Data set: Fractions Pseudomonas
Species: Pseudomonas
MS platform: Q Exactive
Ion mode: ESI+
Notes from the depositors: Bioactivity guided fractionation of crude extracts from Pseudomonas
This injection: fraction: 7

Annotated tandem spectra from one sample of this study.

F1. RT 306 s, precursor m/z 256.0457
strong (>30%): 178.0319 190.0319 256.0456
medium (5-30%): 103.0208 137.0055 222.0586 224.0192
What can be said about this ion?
Fragment formulas: 224.0192 C10H10NOS2+, 222.0586 C11H12NO2S+, 190.0319 C10H8NOS+, 178.0319 C9H8NOS+, 137.0055 C7H5OS+, 103.0208 C4H7OS+. C11H14NO2S2+; most likely C11H13NO2S2 as [M+H]+. No structure assigned.

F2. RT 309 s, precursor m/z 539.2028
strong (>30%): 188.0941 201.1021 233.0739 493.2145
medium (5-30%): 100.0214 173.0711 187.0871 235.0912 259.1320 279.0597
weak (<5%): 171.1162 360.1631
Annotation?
Unassigned.

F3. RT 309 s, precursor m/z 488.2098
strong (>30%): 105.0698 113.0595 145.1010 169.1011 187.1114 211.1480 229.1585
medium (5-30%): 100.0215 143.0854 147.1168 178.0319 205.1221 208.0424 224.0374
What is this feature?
Fragment formulas: 229.1585 C16H21O+, 211.1480 C16H19+, 187.1114 C13H15O+, 145.1010 C11H13+, 113.0595 C6H9O2+, 105.0698 C8H9+. Ion formula C26H34NO6S+; adduct and structure open.

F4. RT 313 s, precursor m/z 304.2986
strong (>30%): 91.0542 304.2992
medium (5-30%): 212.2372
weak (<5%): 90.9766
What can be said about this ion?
[M]+ of C21H38N: Benzododecinium, CCCCCCCCCCCC[N+](C)(C)Cc1ccccc1, or an isomer much like it. Class: Benzene and substituted derivatives.
Structure candidates for C21H38N [M]+, most likely first: Benzododecinium, CCCCCCCCCCCC[N+](C)(C)Cc1ccccc1 (0.97); none of these (0.03)

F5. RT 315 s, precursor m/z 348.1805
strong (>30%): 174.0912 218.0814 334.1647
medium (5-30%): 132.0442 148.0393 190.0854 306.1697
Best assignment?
Peaks explained: 334.1647 C18H24NO5+, 218.0814 C12H12NO3+. Ion formula probably C19H26NO5+.
